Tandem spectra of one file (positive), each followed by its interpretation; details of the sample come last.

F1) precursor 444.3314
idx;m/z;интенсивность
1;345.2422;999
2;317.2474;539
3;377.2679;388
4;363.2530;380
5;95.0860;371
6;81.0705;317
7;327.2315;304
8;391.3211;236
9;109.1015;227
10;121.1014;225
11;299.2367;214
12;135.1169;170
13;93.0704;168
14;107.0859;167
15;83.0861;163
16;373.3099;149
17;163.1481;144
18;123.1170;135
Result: Likely formula C24H42O6 ([M+NH4]+, ion C24H46NO6+). (p = 0.97). Eluted at 10.7 min.
Assigned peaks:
  363.2530 C22H35O4+
  345.2422 C22H33O3+
  317.2474 C21H33O2+
  299.2367 C21H31O+
  163.1481 C12H19+
  135.1169 C10H15+
  123.1170 C9H15+
  109.1015 C8H13+
  107.0859 C8H11+
  95.0860 C7H11+
  93.0704 C7H9+
  83.0861 C6H11+
  81.0705 C6H9+

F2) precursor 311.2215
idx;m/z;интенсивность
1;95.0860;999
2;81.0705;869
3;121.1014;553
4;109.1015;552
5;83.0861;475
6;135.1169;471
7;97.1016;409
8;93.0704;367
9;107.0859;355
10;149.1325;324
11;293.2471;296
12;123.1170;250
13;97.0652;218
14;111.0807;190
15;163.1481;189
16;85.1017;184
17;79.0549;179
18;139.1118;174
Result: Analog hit: FA 18:2;O | [M+H]+ | delta +13.9793 | +O -H2. 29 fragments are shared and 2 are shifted. Ion C18H31O4+, neutral C18H30O4. The formula is firmer than the structure. Eluted at 10.6 min.
Assigned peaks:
  163.1481 C12H19+
  149.1325 C11H17+
  139.1118 C9H15O+
  135.1169 C10H15+
  123.1170 C9H15+
  111.0807 C7H11O+
  109.1015 C8H13+
  107.0859 C8H11+
  97.1016 C7H13+
  97.0652 C6H9O+
  95.0860 C7H11+
  93.0704 C7H9+
  85.1017 C6H13+
  83.0861 C6H11+
  81.0705 C6H9+
  79.0549 C6H7+

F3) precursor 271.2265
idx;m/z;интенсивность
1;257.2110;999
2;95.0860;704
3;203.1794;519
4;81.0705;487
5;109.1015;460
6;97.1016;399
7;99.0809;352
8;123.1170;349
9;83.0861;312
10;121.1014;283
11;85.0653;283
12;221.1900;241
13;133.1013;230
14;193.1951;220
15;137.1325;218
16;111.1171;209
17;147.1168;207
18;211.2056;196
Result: The ion is C16H31O3+. (p = 1.00). Eluted at 10.7 min.
Assigned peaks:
  257.2110 C15H29O3+
  221.1900 C15H25O+
  211.2056 C14H27O+
  203.1794 C15H23+
  193.1951 C14H25+
  147.1168 C11H15+
  137.1325 C10H17+
  123.1170 C9H15+
  111.1171 C8H15+
  109.1015 C8H13+
  99.0809 C6H11O+
  97.1016 C7H13+
  95.0860 C7H11+
  85.0653 C5H9O+
  83.0861 C6H11+
  81.0705 C6H9+

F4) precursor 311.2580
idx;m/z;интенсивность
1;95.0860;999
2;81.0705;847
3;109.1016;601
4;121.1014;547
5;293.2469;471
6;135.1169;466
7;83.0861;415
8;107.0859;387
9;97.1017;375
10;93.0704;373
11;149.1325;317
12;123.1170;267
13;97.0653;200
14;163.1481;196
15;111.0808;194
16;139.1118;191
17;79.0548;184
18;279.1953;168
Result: The ion is C19H35O3+. (p = 1.00). Eluted at 10.6 min.
Assigned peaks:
  163.1481 C12H19+
  149.1325 C11H17+
  139.1118 C9H15O+
  135.1169 C10H15+
  123.1170 C9H15+
  111.0808 C7H11O+
  109.1016 C8H13+
  107.0859 C8H11+
  97.1017 C7H13+
  97.0653 C6H9O+
  95.0860 C7H11+
  93.0704 C7H9+
  83.0861 C6H11+
  81.0705 C6H9+
  79.0548 C6H7+

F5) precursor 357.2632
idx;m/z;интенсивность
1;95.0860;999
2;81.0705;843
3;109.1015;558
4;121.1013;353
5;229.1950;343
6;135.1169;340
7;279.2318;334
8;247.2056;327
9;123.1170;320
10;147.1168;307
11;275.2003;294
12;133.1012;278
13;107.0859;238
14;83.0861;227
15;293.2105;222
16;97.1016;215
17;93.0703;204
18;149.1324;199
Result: Likely formula C20H36O5 ([M+H]+, ion C20H37O5+). (p = 0.85). Eluted at 10.7 min.
Assigned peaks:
  279.2318 C18H31O2+
  275.2003 C18H27O2+
  247.2056 C17H27O+
  229.1950 C17H25+
  149.1324 C11H17+
  147.1168 C11H15+
  135.1169 C10H15+
  123.1170 C9H15+
  109.1015 C8H13+
  107.0859 C8H11+
  97.1016 C7H13+
  95.0860 C7H11+
  93.0703 C7H9+
  83.0861 C6H11+
  81.0705 C6H9+

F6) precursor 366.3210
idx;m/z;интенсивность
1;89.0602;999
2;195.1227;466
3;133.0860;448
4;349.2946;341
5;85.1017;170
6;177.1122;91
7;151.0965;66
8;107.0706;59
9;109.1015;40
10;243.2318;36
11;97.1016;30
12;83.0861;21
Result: Likely formula C19H40O5 ([M+NH4]+, ion C19H44NO5+). (p = 0.99). Eluted at 10.7 min.
Chance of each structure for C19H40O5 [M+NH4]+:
  2-[2-[2-(2-undecoxyethoxy)ethoxy]ethoxy]ethanol, CCCCCCCCCCCOCCOCCOCCOCCO 0.49
  none of these 0.51
Assigned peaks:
  195.1227 C8H19O5+
  151.0965 C6H15O4+
  109.1015 C8H13+
  107.0706 C4H11O3+
  85.1017 C6H13+

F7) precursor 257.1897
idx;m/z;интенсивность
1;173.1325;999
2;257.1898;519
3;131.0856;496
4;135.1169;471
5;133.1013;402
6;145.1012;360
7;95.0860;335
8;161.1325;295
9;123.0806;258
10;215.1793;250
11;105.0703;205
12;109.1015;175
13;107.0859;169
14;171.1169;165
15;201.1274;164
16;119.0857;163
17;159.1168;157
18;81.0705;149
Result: The ion is C18H25O+. (p = 1.00). Eluted at 10.7 min.
Assigned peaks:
  257.1898 C18H25O+ precursor
  215.1793 C16H23+
  201.1274 C14H17O+
  173.1325 C13H17+
  171.1169 C13H15+
  161.1325 C12H17+
  159.1168 C12H15+
  145.1012 C11H13+
  135.1169 C10H15+
  131.0856 C10H11+
  119.0857 C9H11+
  109.1015 C8H13+
  107.0859 C8H11+
  105.0703 C8H9+
  95.0860 C7H11+
  81.0705 C6H9+

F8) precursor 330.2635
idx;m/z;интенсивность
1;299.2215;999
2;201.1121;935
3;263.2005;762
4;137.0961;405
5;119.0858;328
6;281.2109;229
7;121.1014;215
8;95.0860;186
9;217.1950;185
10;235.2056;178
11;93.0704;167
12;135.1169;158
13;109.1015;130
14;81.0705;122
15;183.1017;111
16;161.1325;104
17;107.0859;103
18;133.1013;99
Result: The ion is C18H36NO4+. (p = 1.00). Eluted at 10.7 min.
Assigned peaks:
  299.2215 C17H31O4+
  281.2109 C17H29O3+
  263.2005 C17H27O2+
  235.2056 C16H27O+
  217.1950 C16H25+
  201.1121 C10H17O4+
  161.1325 C12H17+
  137.0961 C9H13O+
  135.1169 C10H15+
  119.0858 C9H11+
  109.1015 C8H13+
  107.0859 C8H11+
  95.0860 C7H11+
  93.0704 C7H9+
  81.0705 C6H9+

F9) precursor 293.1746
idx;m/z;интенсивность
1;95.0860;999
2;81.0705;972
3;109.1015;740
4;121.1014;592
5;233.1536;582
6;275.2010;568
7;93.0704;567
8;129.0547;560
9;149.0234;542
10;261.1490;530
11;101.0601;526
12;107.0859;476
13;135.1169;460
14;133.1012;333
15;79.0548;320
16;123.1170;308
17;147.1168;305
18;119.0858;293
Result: The ion is C17H25O4+. (p = 0.99). Eluted at 10.6 min.
Assigned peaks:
  261.1490 C16H21O3+
  233.1536 C15H21O2+
  149.0234 C8H5O3+
  147.1168 C11H15+
  135.1169 C10H15+
  129.0547 C6H9O3+
  123.1170 C9H15+
  119.0858 C9H11+
  109.1015 C8H13+
  107.0859 C8H11+
  101.0601 C5H9O2+
  95.0860 C7H11+
  93.0704 C7H9+
  81.0705 C6H9+
  79.0548 C6H7+

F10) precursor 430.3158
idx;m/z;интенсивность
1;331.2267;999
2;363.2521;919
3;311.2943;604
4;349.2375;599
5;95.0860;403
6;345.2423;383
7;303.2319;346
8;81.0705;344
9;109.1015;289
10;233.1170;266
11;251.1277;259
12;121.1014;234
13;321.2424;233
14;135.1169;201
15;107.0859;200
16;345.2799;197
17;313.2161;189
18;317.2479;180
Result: Likely formula C23H40O6 ([M+NH4]+, ion C23H44NO6+). (p = 0.96). Eluted at 10.7 min.
Assigned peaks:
  349.2375 C21H33O4+
  345.2423 C22H33O3+
  331.2267 C21H31O3+
  321.2424 C20H33O3+
  317.2479 C21H33O2+
  313.2161 C21H29O2+
  311.2943 C20H39O2+
  303.2319 C20H31O2+
  233.1170 C14H17O3+
  135.1169 C10H15+
  109.1015 C8H13+
  107.0859 C8H11+
  95.0860 C7H11+
  81.0705 C6H9+

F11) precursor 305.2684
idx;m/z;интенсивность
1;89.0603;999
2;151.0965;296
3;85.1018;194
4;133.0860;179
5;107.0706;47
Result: The ion is C17H37O4+. (p = 1.00). Eluted at 10.6 min.
Assigned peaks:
  151.0965 C6H15O4+
  107.0706 C4H11O3+
  85.1018 C6H13+

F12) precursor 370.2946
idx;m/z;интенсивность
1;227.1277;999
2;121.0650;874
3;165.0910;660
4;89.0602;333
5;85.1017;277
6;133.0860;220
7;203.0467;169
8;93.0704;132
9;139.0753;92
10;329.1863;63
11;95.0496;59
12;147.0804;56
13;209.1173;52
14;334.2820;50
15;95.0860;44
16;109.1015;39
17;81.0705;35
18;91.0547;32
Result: Likely formula C21H36O4 ([M+NH4]+, ion C21H40NO4+). Likely class: Phenol ethers. (p = 0.98). Eluted at 10.7 min.
Chance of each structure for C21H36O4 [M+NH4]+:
  CCCCCCC(C)(C)c1ccc(OCCOCCOCCO)cc1 0.29
  none of these 0.71
Assigned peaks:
  227.1277 C12H19O4+
  165.0910 C10H13O2+
  147.0804 C10H11O+
  139.0753 C8H11O2+
  121.0650 C8H9O+
  95.0860 C7H11+
  95.0496 C6H7O+
  93.0704 C7H9+
  85.1017 C6H13+

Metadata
Source given for the study: environmental samples
Mass spectrometer: Q Exactive
Setting: coastal seawater pier
Time: 20 h
Treatment: xenobiotic mix spike
Storage ph: 2
Material: seawater extracted on PPL resin
Dose: 100 ng
Project: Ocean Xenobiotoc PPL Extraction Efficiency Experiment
